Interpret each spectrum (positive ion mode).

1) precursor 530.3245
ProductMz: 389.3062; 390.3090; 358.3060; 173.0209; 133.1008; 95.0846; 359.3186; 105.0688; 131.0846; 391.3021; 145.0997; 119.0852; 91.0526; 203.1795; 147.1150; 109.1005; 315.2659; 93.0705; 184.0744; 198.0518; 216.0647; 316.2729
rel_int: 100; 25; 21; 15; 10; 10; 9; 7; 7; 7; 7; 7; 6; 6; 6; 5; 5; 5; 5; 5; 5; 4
ann: C25H41O3+; -; -; C3H10O6P+; C10H13+; C7H11+; -; C8H9+; C10H11+; -; C11H13+; C9H11+; -; C15H23+; -; C8H13+; C22H35O+; C7H9+; -; C5H13NO5P+; C12H10NO3+; -
Annotation: Level 3: LPE 22:4 | C27H48NO7P | [M+H]+. RT = 6.7 min

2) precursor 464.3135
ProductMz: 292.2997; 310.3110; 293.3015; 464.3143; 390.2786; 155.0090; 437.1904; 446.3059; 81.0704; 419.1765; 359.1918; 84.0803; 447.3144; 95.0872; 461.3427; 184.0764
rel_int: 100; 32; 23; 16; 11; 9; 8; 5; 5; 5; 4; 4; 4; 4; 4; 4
ann: C20H38N+; C20H40NO+; -; precursor; -; C3H8O5P+; -; -; C6H9+; -; -; C5H10N+; -; -; -; -
Annotation: Likely formula C23H46NO6P ([M+H]+, ion C23H47NO6P+). Class: Glycerophospholipids. RT = 6.7 min.
Structure candidates for C23H46NO6P [M+H]+, most likely first: CCCCCC=CCC=CCCCCCCCCNCCOP(=O)(O)OCC(O)CO (in silico), p=14%; none of these, p=86%

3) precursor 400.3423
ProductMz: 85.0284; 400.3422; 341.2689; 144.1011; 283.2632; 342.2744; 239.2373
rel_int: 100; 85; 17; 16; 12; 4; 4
ann: C4H5O2+; precursor; C20H37O4+ (C3H9N lost); C7H14NO2+; C18H35O2+; -; -
Annotation: CAR 16:0, C23H45NO4, [M+H]+; acylcarnitine by its class-specific fragments. RT = 6.8 min

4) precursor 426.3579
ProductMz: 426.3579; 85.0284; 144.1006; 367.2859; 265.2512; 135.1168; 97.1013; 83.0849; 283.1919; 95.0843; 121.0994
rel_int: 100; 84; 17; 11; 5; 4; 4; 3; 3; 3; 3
ann: precursor; C4H5O2+; C7H14NO2+; -; C18H33O+; C10H15+; -; -; -; C7H11+; -
Annotation: C25H47NO4, seen as [M+H]+: CAR 18:1. The chain is known only by its carbons and double bonds. Class: acylcarnitine. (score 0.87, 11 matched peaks). RT = 7.0 min

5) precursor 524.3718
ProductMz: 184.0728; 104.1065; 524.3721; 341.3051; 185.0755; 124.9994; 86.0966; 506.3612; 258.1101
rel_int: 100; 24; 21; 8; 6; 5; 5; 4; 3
ann: C5H15NO4P+; C5H14NO+; precursor; C21H41O3+; -; C2H6O4P+; C5H12N+; C26H53NO6P+ (H2O lost); -
Annotation: LPC 18:0, C26H54NO7P, [M+H]+; lysophosphatidylcholine by its class-specific fragments. The spectrum gives chain length, not branching or attachment site. RT = 7.0 min

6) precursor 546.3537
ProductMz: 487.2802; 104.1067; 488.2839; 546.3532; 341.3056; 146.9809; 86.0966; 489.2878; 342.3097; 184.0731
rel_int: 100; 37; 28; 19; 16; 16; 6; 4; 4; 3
ann: C23H45NaO7P+ (C3H9N lost); C5H14NO+; -; precursor; C21H41O3+; C2H5NaO4P+; C5H12N+; -; -; -
Annotation: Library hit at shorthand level: LPC 18:0 | C26H54NO7P | [M+Na]+. Class: lysophosphatidylcholine. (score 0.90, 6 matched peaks). RT = 7.1 min

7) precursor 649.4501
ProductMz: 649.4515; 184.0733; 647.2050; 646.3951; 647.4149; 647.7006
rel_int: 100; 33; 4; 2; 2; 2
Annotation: Unassigned. RT = 7.1 min

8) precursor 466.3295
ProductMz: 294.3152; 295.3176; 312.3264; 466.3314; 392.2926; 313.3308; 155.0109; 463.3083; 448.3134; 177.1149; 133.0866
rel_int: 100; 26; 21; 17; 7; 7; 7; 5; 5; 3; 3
ann: C20H40N+; -; C20H42NO+; precursor; C20H43NO4P+ (C3H6O2 lost); -; C3H8O5P+; -; -; -; -
Annotation: Likely formula C23H48NO6P ([M+H]+, ion C23H49NO6P+). Class: Glycerophospholipids. RT = 7.2 min.
Structure candidates for C23H48NO6P [M+H]+, most likely first: CCCCCCCCC=CCCCCCCCCNCCOP(=O)(O)OCC(O)CO (in silico), p=9%; none of these, p=91%

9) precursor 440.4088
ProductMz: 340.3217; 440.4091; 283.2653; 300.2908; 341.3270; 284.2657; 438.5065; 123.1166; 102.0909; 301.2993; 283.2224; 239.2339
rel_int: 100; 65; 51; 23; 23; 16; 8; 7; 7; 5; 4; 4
ann: C21H42NO2+; precursor; -; C18H38NO2+; -; -; -; C9H15+; C5H12NO+; -; -; -
Annotation: Likely formula C27H53NO3 ([M+H]+, ion C27H54NO3+). RT = 7.2 min.
Structure candidates for C27H53NO3 [M+H]+, most likely first: CCCCCCCCCCCCCCCC(=O)OCCN1C(C)(C)CC(O)CC1(C)C (in silico), p=20%; none of these, p=80%

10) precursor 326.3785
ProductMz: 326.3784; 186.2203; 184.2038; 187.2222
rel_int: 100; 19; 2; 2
ann: precursor; C12H28N+; -; -
Annotation: [M]+ of C22H48N: Didecyl-dimethylammonium, CCCCCCCCCC[N+](C)(C)CCCCCCCCCC, or an isomer much like it. Class: Organonitrogen compounds. RT = 7.3 min.
Structure candidates for C22H48N [M]+, most likely first: Didecyl-dimethylammonium, CCCCCCCCCC[N+](C)(C)CCCCCCCCCC, p=96%; none of these, p=4%

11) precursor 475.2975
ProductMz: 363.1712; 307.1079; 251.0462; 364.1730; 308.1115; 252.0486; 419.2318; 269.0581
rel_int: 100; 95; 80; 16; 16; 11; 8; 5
ann: C20H28O4P+; C16H20O4P+; C12H12O4P+; -; -; -; C24H36O4P+ (C4H8 lost); -
Annotation: Likely formula C28H43O4P ([M+H]+, ion C28H44O4P+). Class: Organic phosphoric acids and derivatives. RT = 7.8 min.
Structure candidates for C28H43O4P [M+H]+, most likely first: bis(2,4-ditert-butylphenyl) hydrogen phosphate, CC(C)(C)c1ccc(OP(=O)(O)Oc2ccc(C(C)(C)C)cc2C(C)(C)C)c(C(C)(C)C)c1, p=30%; bis(2,6-ditert-butylphenyl) hydrogen phosphate, CC(C)(C)c1cccc(C(C)(C)C)c1OP(=O)(O)Oc1c(C(C)(C)C)cccc1C(C)(C)C, p=7%; CC(C)(C)CC(C)(C)c1ccc(OP(=O)(O)Oc2ccc(C(C)(C)CC(C)(C)C)cc2)cc1, p=4%; bis(3,5-ditert-butylphenyl) hydrogen phosphate, CC(C)(C)c1cc(OP(=O)(O)Oc2cc(C(C)(C)C)cc(C(C)(C)C)c2)cc(C(C)(C)C)c1, p=3%; none of these, p=56%

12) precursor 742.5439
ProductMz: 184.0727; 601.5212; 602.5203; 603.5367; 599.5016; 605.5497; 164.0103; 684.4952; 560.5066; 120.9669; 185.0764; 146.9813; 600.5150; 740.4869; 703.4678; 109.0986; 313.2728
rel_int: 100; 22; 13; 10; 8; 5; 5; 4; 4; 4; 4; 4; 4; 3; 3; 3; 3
ann: C5H15NO4P+; -; -; C39H71O4+; C39H67O4+; C39H73O4+; C4H7NO4P+; C38H71NO7P+ (C3H6O lost); -; -; -; -; -; -; -; -; -
Annotation: The ion is C41H77NO8P+. Class: Glycerophospholipids. RT = 8.1 min

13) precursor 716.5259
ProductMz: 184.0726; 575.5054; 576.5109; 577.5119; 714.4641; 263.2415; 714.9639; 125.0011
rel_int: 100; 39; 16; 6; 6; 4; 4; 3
ann: C5H15NO4P+; C37H67O4+; -; -; -; -; -; -
Annotation: The ion is C39H75NO8P+. Class: Glycerophospholipids. RT = 8.3 min

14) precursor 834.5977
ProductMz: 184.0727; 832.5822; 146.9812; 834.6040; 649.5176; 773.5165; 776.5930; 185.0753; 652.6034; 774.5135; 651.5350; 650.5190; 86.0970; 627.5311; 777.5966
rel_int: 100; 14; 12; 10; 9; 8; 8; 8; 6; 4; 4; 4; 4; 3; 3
ann: C5H15NO4P+; -; -; precursor; -; -; C46H83NO6P+ (C2H2O2 lost); -; C44H78NO2+; -; C43H71O4+; -; -; -; -
Annotation: Lipid PC 40:6 (C48H84NO8P, [M+H]+); chains and positions are not fixed. RT = 8.3 min

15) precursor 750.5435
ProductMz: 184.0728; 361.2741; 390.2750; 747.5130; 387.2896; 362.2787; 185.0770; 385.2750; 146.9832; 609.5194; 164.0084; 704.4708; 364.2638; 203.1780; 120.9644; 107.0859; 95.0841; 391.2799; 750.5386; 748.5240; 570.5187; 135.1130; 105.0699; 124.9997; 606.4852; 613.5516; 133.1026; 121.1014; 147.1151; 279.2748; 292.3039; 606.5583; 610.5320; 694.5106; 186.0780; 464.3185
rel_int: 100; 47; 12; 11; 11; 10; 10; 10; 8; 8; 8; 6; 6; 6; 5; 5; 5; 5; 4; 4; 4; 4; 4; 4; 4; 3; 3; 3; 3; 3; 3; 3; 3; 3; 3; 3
ann: C5H15NO4P+; C23H37O3+; C20H41NO4P+; -; C25H39O3+; -; -; -; C4H4O4P+; -; -; -; C25H34NO+; C15H23+; -; C8H11+; -; -; precursor; -; -; -; -; -; -; -; -; -; -; -; -; -; -; -; -; -
Annotation: The ion is C43H77NO7P+. Class: Glycerophospholipids. RT = 8.4 min

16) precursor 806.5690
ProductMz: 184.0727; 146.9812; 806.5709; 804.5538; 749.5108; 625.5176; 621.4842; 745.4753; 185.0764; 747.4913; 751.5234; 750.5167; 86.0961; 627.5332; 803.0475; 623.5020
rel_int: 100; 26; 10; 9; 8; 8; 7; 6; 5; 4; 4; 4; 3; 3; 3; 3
ann: C5H15NO4P+; -; precursor; -; C43H74O8P+ (C3H7N lost); -; -; -; -; C43H72O8P+ (C3H9N lost); -; -; -; -; -; -
Annotation: Likely formula C46H80NO8P ([M+H]+, ion C46H81NO8P+). Class: Glycerophospholipids. RT = 8.5 min

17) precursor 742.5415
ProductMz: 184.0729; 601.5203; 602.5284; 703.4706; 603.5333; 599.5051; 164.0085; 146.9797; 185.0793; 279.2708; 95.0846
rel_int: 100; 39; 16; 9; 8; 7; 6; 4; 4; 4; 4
ann: C5H15NO4P+; C39H69O4+; C35H73NO4P+; -; -; C39H67O4+; -; -; C9H13O4+; -; -
Annotation: The ion is C41H77NO8P+. Class: Glycerophospholipids. RT = 8.5 min

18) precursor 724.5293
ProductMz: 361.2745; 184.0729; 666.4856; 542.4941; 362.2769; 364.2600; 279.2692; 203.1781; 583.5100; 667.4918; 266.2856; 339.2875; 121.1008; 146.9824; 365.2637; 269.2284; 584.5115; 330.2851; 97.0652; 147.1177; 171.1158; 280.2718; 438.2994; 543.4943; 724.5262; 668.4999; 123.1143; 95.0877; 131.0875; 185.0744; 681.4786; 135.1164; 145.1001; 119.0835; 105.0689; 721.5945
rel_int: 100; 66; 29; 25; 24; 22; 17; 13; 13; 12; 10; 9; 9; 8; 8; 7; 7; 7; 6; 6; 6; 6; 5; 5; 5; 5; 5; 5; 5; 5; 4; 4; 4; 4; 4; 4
ann: C23H37O3+; C5H15NO4P+; C38H69NO6P+ (C3H6O lost); C36H64NO2+; -; -; C19H35O+; C15H23+; C39H67O3+; -; -; C21H39O3+; C9H13+; -; -; -; C35H71NO3P+; -; C6H9O+; -; C13H15+; -; C21H45NO6P+; -; precursor; C38H71NO6P+ (C3H4O lost); -; -; -; -; -; C10H15+; C11H13+; -; C8H9+; -
Annotation: The ion is C41H75NO7P+. Class: Glycerophospholipids. RT = 8.6 min

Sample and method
Source: Mus musculus
Instrument: impact
Preparation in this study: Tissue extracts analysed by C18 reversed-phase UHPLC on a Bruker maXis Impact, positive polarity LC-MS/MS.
Treatment: Candida colonization
Material: cervix
Method: C18 RP-UHPLC positive maXis Impact
